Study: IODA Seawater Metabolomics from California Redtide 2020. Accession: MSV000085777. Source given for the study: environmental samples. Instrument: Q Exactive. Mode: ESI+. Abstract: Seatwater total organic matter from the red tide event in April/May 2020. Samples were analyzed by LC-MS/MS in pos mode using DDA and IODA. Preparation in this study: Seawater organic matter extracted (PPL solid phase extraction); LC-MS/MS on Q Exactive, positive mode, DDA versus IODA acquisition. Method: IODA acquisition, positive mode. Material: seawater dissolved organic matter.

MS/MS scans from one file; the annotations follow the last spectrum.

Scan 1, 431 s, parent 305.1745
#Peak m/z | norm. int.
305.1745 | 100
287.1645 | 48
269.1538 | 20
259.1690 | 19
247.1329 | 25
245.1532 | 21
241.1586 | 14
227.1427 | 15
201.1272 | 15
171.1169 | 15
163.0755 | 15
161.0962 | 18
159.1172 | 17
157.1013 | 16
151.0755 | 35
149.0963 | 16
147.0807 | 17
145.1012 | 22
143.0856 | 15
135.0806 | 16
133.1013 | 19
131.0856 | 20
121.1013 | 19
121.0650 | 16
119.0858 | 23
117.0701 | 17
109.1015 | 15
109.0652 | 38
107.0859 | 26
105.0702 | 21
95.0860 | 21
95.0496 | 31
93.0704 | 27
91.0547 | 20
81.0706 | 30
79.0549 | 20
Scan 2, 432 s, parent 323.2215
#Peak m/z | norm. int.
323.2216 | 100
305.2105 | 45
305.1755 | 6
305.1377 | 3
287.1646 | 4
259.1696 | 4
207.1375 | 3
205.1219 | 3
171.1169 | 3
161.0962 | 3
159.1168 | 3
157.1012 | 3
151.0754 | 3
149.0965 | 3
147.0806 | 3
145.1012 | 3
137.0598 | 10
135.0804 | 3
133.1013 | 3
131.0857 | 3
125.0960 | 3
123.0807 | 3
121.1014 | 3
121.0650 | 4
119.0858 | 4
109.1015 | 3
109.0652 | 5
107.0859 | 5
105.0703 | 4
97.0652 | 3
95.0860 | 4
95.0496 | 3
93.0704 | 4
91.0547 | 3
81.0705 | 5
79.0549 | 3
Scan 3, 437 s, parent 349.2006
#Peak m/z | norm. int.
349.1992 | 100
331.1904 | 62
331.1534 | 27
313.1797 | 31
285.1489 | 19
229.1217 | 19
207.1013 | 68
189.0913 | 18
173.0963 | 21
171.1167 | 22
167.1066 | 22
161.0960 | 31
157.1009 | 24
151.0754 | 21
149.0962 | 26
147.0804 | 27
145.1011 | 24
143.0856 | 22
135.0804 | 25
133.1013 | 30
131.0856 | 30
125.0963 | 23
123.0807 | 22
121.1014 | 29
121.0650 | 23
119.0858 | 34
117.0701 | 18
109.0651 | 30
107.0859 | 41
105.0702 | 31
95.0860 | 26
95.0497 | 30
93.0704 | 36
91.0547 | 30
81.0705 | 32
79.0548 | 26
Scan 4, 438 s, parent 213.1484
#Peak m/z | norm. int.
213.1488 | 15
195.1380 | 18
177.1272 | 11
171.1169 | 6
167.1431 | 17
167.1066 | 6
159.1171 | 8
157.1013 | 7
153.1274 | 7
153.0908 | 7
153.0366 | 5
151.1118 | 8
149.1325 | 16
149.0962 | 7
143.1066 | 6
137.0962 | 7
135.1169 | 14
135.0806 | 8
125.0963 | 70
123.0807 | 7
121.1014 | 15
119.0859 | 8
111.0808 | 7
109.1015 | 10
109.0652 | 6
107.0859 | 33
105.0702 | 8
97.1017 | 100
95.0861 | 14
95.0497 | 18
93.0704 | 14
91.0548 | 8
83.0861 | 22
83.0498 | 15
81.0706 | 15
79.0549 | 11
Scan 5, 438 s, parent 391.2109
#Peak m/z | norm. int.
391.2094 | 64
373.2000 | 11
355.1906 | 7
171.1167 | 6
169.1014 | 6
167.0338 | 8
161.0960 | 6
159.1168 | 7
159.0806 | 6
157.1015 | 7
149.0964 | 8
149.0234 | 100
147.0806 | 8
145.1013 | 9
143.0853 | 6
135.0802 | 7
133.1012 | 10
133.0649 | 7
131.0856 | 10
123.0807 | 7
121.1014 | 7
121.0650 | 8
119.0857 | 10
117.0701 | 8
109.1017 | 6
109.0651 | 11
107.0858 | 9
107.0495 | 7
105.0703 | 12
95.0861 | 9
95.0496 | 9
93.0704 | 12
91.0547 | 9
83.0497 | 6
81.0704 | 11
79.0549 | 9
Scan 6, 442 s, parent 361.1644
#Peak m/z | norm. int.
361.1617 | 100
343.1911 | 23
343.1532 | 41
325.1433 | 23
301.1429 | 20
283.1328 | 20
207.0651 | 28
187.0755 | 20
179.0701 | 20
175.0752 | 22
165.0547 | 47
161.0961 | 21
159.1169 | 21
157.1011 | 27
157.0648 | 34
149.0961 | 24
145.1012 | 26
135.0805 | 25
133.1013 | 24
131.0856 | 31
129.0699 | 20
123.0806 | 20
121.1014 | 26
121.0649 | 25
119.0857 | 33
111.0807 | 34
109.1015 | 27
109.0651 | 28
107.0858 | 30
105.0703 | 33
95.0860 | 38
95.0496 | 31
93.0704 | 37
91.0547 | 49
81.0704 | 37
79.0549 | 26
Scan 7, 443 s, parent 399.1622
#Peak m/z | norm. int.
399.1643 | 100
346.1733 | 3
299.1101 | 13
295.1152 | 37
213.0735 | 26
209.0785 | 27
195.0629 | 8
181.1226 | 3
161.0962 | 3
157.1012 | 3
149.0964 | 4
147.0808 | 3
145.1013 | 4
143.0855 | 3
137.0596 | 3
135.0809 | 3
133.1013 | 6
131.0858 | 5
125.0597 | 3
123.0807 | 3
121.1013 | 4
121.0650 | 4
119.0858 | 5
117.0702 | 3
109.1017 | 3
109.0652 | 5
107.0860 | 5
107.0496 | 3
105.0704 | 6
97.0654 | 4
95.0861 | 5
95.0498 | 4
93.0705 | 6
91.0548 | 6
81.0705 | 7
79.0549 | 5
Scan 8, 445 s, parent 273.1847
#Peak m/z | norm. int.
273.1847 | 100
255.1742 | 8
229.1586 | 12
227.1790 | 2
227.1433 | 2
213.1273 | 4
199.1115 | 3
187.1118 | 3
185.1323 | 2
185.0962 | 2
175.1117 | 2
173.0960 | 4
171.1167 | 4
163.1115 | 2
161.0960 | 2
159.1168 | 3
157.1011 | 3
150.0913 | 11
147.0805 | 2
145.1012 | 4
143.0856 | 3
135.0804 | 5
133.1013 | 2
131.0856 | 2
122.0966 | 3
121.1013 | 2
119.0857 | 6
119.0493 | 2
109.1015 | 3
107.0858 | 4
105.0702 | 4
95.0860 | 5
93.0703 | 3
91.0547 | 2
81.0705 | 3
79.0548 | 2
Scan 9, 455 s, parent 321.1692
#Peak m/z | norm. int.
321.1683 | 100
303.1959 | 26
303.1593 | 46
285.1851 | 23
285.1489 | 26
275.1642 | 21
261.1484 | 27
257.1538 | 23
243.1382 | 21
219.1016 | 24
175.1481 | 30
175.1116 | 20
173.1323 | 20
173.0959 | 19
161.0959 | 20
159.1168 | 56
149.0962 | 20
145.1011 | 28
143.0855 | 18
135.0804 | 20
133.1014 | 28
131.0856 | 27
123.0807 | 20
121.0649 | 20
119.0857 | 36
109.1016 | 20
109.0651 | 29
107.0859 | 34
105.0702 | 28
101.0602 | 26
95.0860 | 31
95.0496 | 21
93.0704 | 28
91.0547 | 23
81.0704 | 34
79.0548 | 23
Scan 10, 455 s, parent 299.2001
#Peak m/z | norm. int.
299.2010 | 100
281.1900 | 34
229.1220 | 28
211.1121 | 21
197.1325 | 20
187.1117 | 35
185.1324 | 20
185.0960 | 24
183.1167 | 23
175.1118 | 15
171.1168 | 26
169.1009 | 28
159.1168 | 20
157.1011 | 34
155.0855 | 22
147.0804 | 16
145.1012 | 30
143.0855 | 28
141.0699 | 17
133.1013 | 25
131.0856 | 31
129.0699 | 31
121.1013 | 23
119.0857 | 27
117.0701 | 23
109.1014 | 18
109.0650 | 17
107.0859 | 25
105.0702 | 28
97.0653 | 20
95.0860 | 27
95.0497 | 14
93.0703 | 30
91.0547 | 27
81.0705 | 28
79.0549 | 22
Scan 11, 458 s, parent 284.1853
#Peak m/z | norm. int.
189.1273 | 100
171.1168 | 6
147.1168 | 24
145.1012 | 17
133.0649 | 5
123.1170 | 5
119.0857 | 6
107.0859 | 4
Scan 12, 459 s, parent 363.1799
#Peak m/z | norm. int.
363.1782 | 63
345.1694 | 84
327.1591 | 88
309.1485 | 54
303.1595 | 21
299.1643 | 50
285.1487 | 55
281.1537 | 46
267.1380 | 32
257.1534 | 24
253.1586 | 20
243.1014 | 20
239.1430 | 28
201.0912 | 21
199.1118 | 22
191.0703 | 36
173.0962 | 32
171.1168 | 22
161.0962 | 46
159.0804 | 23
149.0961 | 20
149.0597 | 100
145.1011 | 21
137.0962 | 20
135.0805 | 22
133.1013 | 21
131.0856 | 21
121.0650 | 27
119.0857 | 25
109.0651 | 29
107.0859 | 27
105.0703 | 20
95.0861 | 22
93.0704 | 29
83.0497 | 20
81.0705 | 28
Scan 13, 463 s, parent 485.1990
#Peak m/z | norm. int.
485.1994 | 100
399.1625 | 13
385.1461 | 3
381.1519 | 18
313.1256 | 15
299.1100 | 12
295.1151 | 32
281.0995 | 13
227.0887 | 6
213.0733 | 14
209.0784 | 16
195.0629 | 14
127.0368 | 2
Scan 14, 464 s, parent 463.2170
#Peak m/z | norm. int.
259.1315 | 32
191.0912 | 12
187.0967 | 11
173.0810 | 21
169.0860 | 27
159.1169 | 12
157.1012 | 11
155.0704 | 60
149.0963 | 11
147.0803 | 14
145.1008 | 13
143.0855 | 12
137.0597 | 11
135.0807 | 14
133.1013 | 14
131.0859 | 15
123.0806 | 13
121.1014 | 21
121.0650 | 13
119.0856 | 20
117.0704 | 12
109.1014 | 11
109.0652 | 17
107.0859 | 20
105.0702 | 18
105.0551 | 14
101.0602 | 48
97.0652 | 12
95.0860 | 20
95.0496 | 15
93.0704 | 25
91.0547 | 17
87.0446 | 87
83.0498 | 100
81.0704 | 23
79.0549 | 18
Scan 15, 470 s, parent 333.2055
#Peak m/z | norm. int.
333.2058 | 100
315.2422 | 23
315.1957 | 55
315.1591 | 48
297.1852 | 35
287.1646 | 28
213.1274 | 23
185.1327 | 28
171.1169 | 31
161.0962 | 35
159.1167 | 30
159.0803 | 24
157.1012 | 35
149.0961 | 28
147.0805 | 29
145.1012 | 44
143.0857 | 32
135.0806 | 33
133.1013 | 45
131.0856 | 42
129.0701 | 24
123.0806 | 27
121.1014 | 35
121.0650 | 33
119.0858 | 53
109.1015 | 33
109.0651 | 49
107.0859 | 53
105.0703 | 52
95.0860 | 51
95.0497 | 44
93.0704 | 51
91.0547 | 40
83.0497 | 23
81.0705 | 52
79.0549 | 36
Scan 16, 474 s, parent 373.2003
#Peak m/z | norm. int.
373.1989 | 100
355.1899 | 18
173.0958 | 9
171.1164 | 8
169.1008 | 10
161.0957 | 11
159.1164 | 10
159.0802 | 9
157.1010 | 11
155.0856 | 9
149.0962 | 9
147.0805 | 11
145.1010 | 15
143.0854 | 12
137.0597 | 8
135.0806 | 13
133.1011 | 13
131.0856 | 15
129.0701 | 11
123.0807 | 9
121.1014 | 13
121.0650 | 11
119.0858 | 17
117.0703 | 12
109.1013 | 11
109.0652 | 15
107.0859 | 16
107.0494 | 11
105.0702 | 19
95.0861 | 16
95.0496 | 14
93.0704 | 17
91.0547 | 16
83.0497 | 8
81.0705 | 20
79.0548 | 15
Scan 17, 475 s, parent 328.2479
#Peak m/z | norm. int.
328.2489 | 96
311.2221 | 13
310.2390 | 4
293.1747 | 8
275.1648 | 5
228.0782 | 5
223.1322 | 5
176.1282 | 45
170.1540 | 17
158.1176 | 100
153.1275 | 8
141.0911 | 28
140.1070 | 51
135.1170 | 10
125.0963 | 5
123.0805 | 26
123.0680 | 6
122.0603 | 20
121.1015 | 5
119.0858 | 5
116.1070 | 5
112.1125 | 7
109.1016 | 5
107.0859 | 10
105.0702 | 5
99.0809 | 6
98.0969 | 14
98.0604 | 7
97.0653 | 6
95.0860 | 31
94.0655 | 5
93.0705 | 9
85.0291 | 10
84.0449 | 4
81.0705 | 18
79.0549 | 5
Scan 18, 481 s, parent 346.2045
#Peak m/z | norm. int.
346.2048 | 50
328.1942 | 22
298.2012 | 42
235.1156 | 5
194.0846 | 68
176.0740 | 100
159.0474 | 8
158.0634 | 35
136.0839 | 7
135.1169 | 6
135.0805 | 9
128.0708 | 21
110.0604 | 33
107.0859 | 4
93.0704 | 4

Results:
1 (305.1745): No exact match. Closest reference: Dihydroartemisinin, CC1CCC2C(C)C(O)OC3OC4(C)CCC1C32OO4 ([M+H-2H2O]+ 249.1485), shifted by +56.0262 (+C3H4O). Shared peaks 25, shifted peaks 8. That gives C18H25O4+. The link is tentative.
Peak assignments: 79.0549 C6H7+ | 81.0706 C6H9+ | 91.0547 C7H7+ | 93.0704 C7H9+ | 95.0496 C6H7O+ | 95.0860 C7H11+ | 105.0702 C8H9+ | 107.0859 C8H11+ (loss of C10H14O4) | 109.0652 C7H9O+ (loss of C11H16O3) | 117.0701 C9H9+ (loss of C9H16O4) | 119.0858 C9H11+ (loss of C9H14O4) | 121.0650 C8H9O+ (loss of C10H16O3) | 143.0856 C11H11+ (loss of C7H14O4) | 147.0807 C10H11O+ (loss of C8H14O3) | 149.0963 C10H13O+ (loss of C8H12O3) | 151.0755 C9H11O2+ (loss of C9H14O2) | 157.1013 C12H13+ (loss of C6H12O4) | 161.0962 C11H13O+ (loss of C7H12O3) | 171.1169 C13H15+ (loss of C5H10O4) | 201.1272 C14H17O+ (loss of C4H8O3) | 227.1427 C16H19O+ (loss of C2H6O3) | 241.1586 C17H21O+ (loss of CH2O2 + H2O) | 245.1532 C16H21O2+ (loss of C2H4O2) | 247.1329 C15H19O3+ (loss of C3H6O) | 259.1690 C17H23O2+ (loss of CH2O2) | 269.1538 C18H21O2+ (loss of 2 H2O) | 287.1645 C18H23O3+ (loss of H2O) | 305.1745 precursor
2 (323.2215): The ion is C19H31O4+.
Peak assignments: 79.0549 C6H7+ | 81.0705 C6H9+ | 91.0547 C7H7+ | 93.0704 C7H9+ | 95.0496 C6H7O+ | 95.0860 C7H11+ | 97.0652 C6H9O+ | 105.0703 C8H9+ | 107.0859 C8H11+ | 109.0652 C7H9O+ | 109.1015 C8H13+ | 119.0858 C9H11+ | 121.0650 C8H9O+ | 125.0960 C8H13O+ (loss of C11H18O3) | 137.0598 C8H9O2+ (loss of C11H22O2) | 147.0806 C10H11O+ (loss of C9H20O3) | 149.0965 C10H13O+ (loss of C9H18O3) | 151.0754 C9H11O2+ (loss of C10H20O2) | 157.1012 C12H13+ (loss of C7H18O4) | 159.1168 C12H15+ (loss of C7H16O4) | 161.0962 C11H13O+ (loss of C8H18O3) | 171.1169 C13H15+ (loss of C6H16O4) | 205.1219 C13H17O2+ (loss of C6H14O2) | 207.1375 C13H19O2+ (loss of C6H12O2) | 259.1696 C17H23O2+ (loss of C2H8O2) | 305.2105 C19H29O3+ (loss of H2O) | 323.2216 precursor
3 (349.2006): Level 4: C20H28O5 | [M+H]+.
Peak assignments: 79.0548 C6H7+ | 81.0705 C6H9+ | 91.0547 C7H7+ | 93.0704 C7H9+ | 95.0497 C6H7O+ | 95.0860 C7H11+ | 105.0702 C8H9+ | 107.0859 C8H11+ | 109.0651 C7H9O+ | 117.0701 C9H9+ | 119.0858 C9H11+ | 121.0650 C8H9O+ | 125.0963 C8H13O+ | 143.0856 C11H11+ | 147.0804 C10H11O+ | 149.0962 C10H13O+ | 151.0754 C9H11O2+ (loss of C11H18O3) | 157.1009 C12H13+ (loss of C8H16O5) | 161.0960 C11H13O+ (loss of C9H16O4) | 167.1066 C10H15O2+ (loss of C10H14O3) | 171.1167 C13H15+ (loss of C7H14O5) | 173.0963 C12H13O+ (loss of C8H16O4) | 189.0913 C12H13O2+ (loss of C8H16O3) | 207.1013 C12H15O3+ (loss of C8H14O2) | 229.1217 C15H17O2+ (loss of C5H12O3) | 285.1489 C18H21O3+ (loss of C2H8O2) | 313.1797 C20H25O3+ (loss of 2 H2O) | 331.1904 C20H27O4+ (loss of H2O) | 349.1992 precursor
4 (213.1484): The ion is C12H21O3+.
Peak assignments: 79.0549 C6H7+ (loss of C6H14O3) | 81.0706 C6H9+ (loss of C6H12O3) | 83.0498 C5H7O+ (loss of C7H14O2) | 83.0861 C6H11+ (loss of C6H10O3) | 91.0548 C7H7+ (loss of C5H14O3) | 93.0704 C7H9+ (loss of C5H12O3) | 95.0497 C6H7O+ (loss of C6H14O2) | 95.0861 C7H11+ (loss of C5H10O3) | 97.1017 C7H13+ (loss of C5H8O3) | 105.0702 C8H9+ (loss of C4H12O3) | 107.0859 C8H11+ (loss of C4H10O3) | 109.0652 C7H9O+ (loss of C5H12O2) | 109.1015 C8H13+ (loss of C4H8O3) | 111.0808 C7H11O+ (loss of C5H10O2) | 119.0859 C9H11+ (loss of C3H10O3) | 125.0963 C8H13O+ (loss of C4H8O2) | 135.1169 C10H15+ (loss of C2H6O3) | 137.0962 C9H13O+ (loss of C3H8O2) | 143.1066 C8H15O2+ (loss of C4H6O) | 149.0962 C10H13O+ (loss of C2H8O2) | 149.1325 C11H17+ (loss of CH2O2 + H2O) | 151.1118 C10H15O+ (loss of C2H6O2) | 153.0908 C9H13O2+ (loss of C3H8O) | 153.1274 C10H17O+ (loss of C2H4O2) | 159.1171 C12H15+ (loss of 3 H2O) | 167.1066 C10H15O2+ (loss of C2H6O) | 167.1431 C11H19O+ (loss of CH2O2) | 177.1272 C12H17O+ (loss of 2 H2O) | 195.1380 C12H19O2+ (loss of H2O) | 213.1488 precursor
5 (391.2109): Unassigned.
6 (361.1644): Unassigned.
7 (399.1622): Ion C17H28NaO9+, likely [M+Na]+ of C17H28O9; structure open. Likely class: Carboxylic acids and derivatives. Confidence 0.98.
Peak assignments: 79.0549 C6H7+ | 81.0705 C6H9+ | 91.0548 C7H7+ | 93.0705 C7H9+ | 95.0498 C6H7O+ | 95.0861 C7H11+ | 97.0654 C6H9O+ | 105.0704 C8H9+ | 107.0496 C7H7O+ | 107.0860 C8H11+ | 109.0652 C7H9O+ | 109.1017 C8H13+ | 117.0702 C9H9+ | 119.0858 C9H11+ | 121.0650 C8H9O+ | 125.0597 C7H9O2+ | 137.0596 C8H9O2+ | 143.0855 C11H11+ | 147.0808 C10H11O+ | 149.0964 C10H13O+ | 157.1012 C12H13+ | 161.0962 C11H13O+ | 181.1226 C11H17O2+ | 195.0629 C8H12NaO4+ | 209.0785 C9H14NaO4+ (loss of C8H14O5) | 213.0735 C8H14NaO5+ (loss of C9H14O4) | 295.1152 C13H20NaO6+ (loss of C4H8O3) | 299.1101 C12H20NaO7+ (loss of C5H8O2) | 399.1643 precursor
Ranked candidates for C17H28O9 [M+Na]+: COC(=O)CC(C)OC(=O)CC(C)OC(=O)CC(C)OC(=O)CC(C)O (in silico): 0.15 | none of these: 0.85
8 (273.1847): The ion is C18H25O2+. Confidence 1.00.
Peak assignments: 79.0548 C6H7+ (loss of C12H18O2) | 81.0705 C6H9+ (loss of C12H16O2) | 91.0547 C7H7+ (loss of C11H18O2) | 93.0703 C7H9+ (loss of C11H16O2) | 95.0860 C7H11+ (loss of C11H14O2) | 105.0702 C8H9+ (loss of C10H16O2) | 107.0858 C8H11+ (loss of C10H14O2) | 109.1015 C8H13+ (loss of C10H12O2) | 119.0493 C8H7O+ (loss of C10H18O) | 119.0857 C9H11+ (loss of C9H14O2) | 143.0856 C11H11+ (loss of C7H14O2) | 147.0805 C10H11O+ (loss of C8H14O) | 157.1011 C12H13+ (loss of C6H12O2) | 159.1168 C12H15+ (loss of C6H10O2) | 161.0960 C11H13O+ (loss of C7H12O) | 163.1115 C11H15O+ (loss of C7H10O) | 171.1167 C13H15+ (loss of C5H10O2) | 173.0960 C12H13O+ (loss of C6H12O) | 175.1117 C12H15O+ (loss of C6H10O) | 185.0962 C13H13O+ (loss of C5H12O) | 185.1323 C14H17+ (loss of C4H8O2) | 187.1118 C13H15O+ (loss of C5H10O) | 199.1115 C14H15O+ (loss of C4H10O) | 213.1273 C15H17O+ (loss of C3H8O) | 227.1433 C16H19O+ (loss of C2H6O) | 227.1790 C17H23+ (loss of CH2O2) | 229.1586 C16H21O+ (loss of C2H4O) | 255.1742 C18H23O+ (loss of H2O) | 273.1847 precursor
9 (321.1692): The ion is C18H25O5+. Confidence 0.99.
Peak assignments: 79.0548 C6H7+ | 81.0704 C6H9+ | 91.0547 C7H7+ | 93.0704 C7H9+ | 95.0496 C6H7O+ | 95.0860 C7H11+ | 101.0602 C5H9O2+ | 105.0702 C8H9+ | 107.0859 C8H11+ | 109.0651 C7H9O+ | 109.1016 C8H13+ | 119.0857 C9H11+ | 121.0649 C8H9O+ | 143.0855 C11H11+ (loss of C7H14O5) | 149.0962 C10H13O+ (loss of C8H12O4) | 159.1168 C12H15+ (loss of C6H10O5) | 161.0959 C11H13O+ (loss of C7H12O4) | 173.0959 C12H13O+ (loss of C6H12O4) | 173.1323 C13H17+ (loss of C5H8O5) | 175.1116 C12H15O+ (loss of C6H10O4) | 175.1481 C13H19+ (loss of C5H6O5) | 219.1016 C13H15O3+ (loss of C5H10O2) | 243.1382 C16H19O2+ (loss of C2H6O3) | 257.1538 C17H21O2+ (loss of CH2O2 + H2O) | 261.1484 C16H21O3+ (loss of C2H4O2) | 275.1642 C17H23O3+ (loss of CH2O2) | 285.1489 C18H21O3+ (loss of 2 H2O) | 303.1593 C18H23O4+ (loss of H2O) | 321.1683 precursor
10 (299.2001): The ion is C20H27O2+. Confidence 1.00.
Peak assignments: 79.0549 C6H7+ | 81.0705 C6H9+ | 91.0547 C7H7+ | 93.0703 C7H9+ | 95.0497 C6H7O+ | 95.0860 C7H11+ | 97.0653 C6H9O+ | 105.0702 C8H9+ (loss of C12H18O2) | 107.0859 C8H11+ (loss of C12H16O2) | 109.0650 C7H9O+ (loss of C13H18O) | 109.1014 C8H13+ (loss of C12H14O2) | 117.0701 C9H9+ (loss of C11H18O2) | 119.0857 C9H11+ (loss of C11H16O2) | 129.0699 C10H9+ (loss of C10H18O2) | 141.0699 C11H9+ (loss of C9H18O2) | 143.0855 C11H11+ (loss of C9H16O2) | 147.0804 C10H11O+ (loss of C10H16O) | 155.0855 C12H11+ (loss of C8H16O2) | 157.1011 C12H13+ (loss of C8H14O2) | 159.1168 C12H15+ (loss of C8H12O2) | 169.1009 C13H13+ (loss of C7H14O2) | 171.1168 C13H15+ (loss of C7H12O2) | 175.1118 C12H15O+ (loss of C8H12O) | 183.1167 C14H15+ (loss of C6H12O2) | 185.0960 C13H13O+ (loss of C7H14O) | 185.1324 C14H17+ (loss of C6H10O2) | 187.1117 C13H15O+ (loss of C7H12O) | 197.1325 C15H17+ (loss of C5H10O2) | 211.1121 C15H15O+ (loss of C5H12O) | 229.1220 C15H17O2+ (loss of C5H10) | 281.1900 C20H25O+ (loss of H2O) | 299.2010 precursor
11 (284.1853): The ion is C15H26NO4+.
Peak assignments: 107.0859 C8H11+ (loss of C7H15NO4) | 119.0857 C9H11+ (loss of C6H15NO4) | 123.1170 C9H15+ (loss of C6H11NO4) | 133.0649 C9H9O+ (loss of C6H17NO3) | 147.1168 C11H15+ (loss of C4H11NO4) | 171.1168 C13H15+ (loss of C2H11NO4) | 189.1273 C13H17O+ (loss of C2H9NO3)
12 (363.1799): No annotation.
13 (485.1990): Ion C21H34NaO11+, likely [M+Na]+ of C21H34O11; structure open. Likely class: Carboxylic acids and derivatives. Confidence 1.00.
Peak assignments: 127.0368 C4H8NaO3+ | 195.0629 C8H12NaO4+ | 209.0784 C9H14NaO4+ | 213.0733 C8H14NaO5+ | 227.0887 C9H16NaO5+ | 281.0995 C12H18NaO6+ | 295.1151 C13H20NaO6+ (loss of C8H14O5) | 299.1100 C12H20NaO7+ (loss of C9H14O4) | 313.1256 C13H22NaO7+ (loss of C8H12O4) | 381.1519 C17H26NaO8+ (loss of C4H8O3) | 385.1461 C16H26NaO9+ (loss of C5H8O2) | 399.1625 C17H28NaO9+ (loss of C4H6O2) | 485.1994 precursor
Ranked candidates for C21H34O11 [M+Na]+: COC(=O)CC(C)OC(=O)CC(C)OC(=O)CC(C)OC(=O)CC(C)OC(=O)CC(C)O (in silico): 0.13 | none of these: 0.87
14 (463.2170): Ion C21H35O11+, likely [M+H]+ of C21H34O11; structure open. Likely class: Carboxylic acids and derivatives. Confidence 0.92.
Peak assignments: 79.0549 C6H7+ | 81.0704 C6H9+ | 83.0498 C5H7O+ | 87.0446 C4H7O2+ | 91.0547 C7H7+ | 93.0704 C7H9+ | 95.0496 C6H7O+ | 95.0860 C7H11+ | 97.0652 C6H9O+ | 101.0602 C5H9O2+ | 105.0551 C4H9O3+ | 105.0702 C8H9+ | 107.0859 C8H11+ | 109.0652 C7H9O+ | 109.1014 C8H13+ | 117.0704 C9H9+ | 119.0856 C9H11+ | 121.0650 C8H9O+ | 137.0597 C8H9O2+ | 143.0855 C11H11+ | 147.0803 C10H11O+ | 149.0963 C10H13O+ | 155.0704 C8H11O3+ | 157.1012 C12H13+ | 159.1169 C12H15+ | 169.0860 C9H13O3+ | 173.0810 C8H13O4+ | 187.0967 C9H15O4+ | 191.0912 C8H15O5+
15 (333.2055): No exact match. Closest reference: 4-Androsten-11beta-ol-3,17-dione, CC12CC(O)C3C(CCC4=CC(=O)CCC43C)C1CCC2=O ([M+H]+ 303.1955), shifted by +30.0106 (+CH2O). (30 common, 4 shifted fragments) Formula C20H28O4, [M+H]+. Treat the relationship as a lead only.
Peak assignments: 79.0549 C6H7+ | 81.0705 C6H9+ | 83.0497 C5H7O+ | 91.0547 C7H7+ | 93.0704 C7H9+ | 95.0497 C6H7O+ | 95.0860 C7H11+ | 105.0703 C8H9+ | 107.0859 C8H11+ | 109.0651 C7H9O+ | 109.1015 C8H13+ | 119.0858 C9H11+ | 121.0650 C8H9O+ | 129.0701 C10H9+ | 143.0857 C11H11+ (loss of C9H18O4) | 147.0805 C10H11O+ (loss of C10H18O3) | 149.0961 C10H13O+ (loss of C10H16O3) | 157.1012 C12H13+ (loss of C8H16O4) | 159.0803 C11H11O+ (loss of C9H18O3) | 159.1167 C12H15+ (loss of C8H14O4) | 161.0962 C11H13O+ (loss of C9H16O3) | 171.1169 C13H15+ (loss of C7H14O4) | 185.1327 C14H17+ (loss of C6H12O4) | 213.1274 C15H17O+ (loss of C5H12O3) | 333.2058 precursor
16 (373.2003): Unknown.
17 (328.2479): The ion is C18H34NO4+. Confidence 1.00.
Peak assignments: 79.0549 C6H7+ | 81.0705 C6H9+ | 84.0449 C4H6NO+ | 85.0291 C4H5O2+ | 93.0705 C7H9+ | 94.0655 C6H8N+ | 95.0860 C7H11+ | 97.0653 C6H9O+ | 98.0604 C5H8NO+ | 98.0969 C6H12N+ | 99.0809 C6H11O+ | 105.0702 C8H9+ | 107.0859 C8H11+ | 109.1016 C8H13+ | 112.1125 C7H14N+ | 116.1070 C6H14NO+ | 119.0858 C9H11+ | 122.0603 C7H8NO+ | 125.0963 C8H13O+ | 135.1170 C10H15+ (loss of C8H19NO4) | 140.1070 C8H14NO+ (loss of C10H20O3) | 141.0911 C8H13O2+ (loss of C10H21NO2) | 153.1275 C10H17O+ (loss of C8H17NO3) | 158.1176 C8H16NO2+ (loss of C10H18O2) | 170.1540 C10H20NO+ (loss of C8H14O3) | 176.1282 C8H18NO3+ (loss of C10H16O) | 311.2221 C18H31O4+ (loss of NH3) | 328.2489 precursor
18 (346.2045): Best ion formula, uncertain: C17H32NO4S+.
Peak assignments: 93.0704 C7H9+ | 107.0859 C8H11+ | 110.0604 C6H8NO+ | 128.0708 C6H10NO2+ | 135.1169 C10H15+ | 158.0634 C7H12NOS+ (loss of C10H20O3) | 159.0474 C7H11O2S+ (loss of C10H21NO2) | 176.0740 C7H14NO2S+ (loss of C10H18O2) | 194.0846 C7H16NO3S+ (loss of C10H16O) | 235.1156 C14H19OS+ (loss of C3H13NO3) | 298.2012 C16H28NO4+ (loss of CH4S) | 328.1942 C17H30NO3S+ (loss of H2O) | 346.2048 precursor
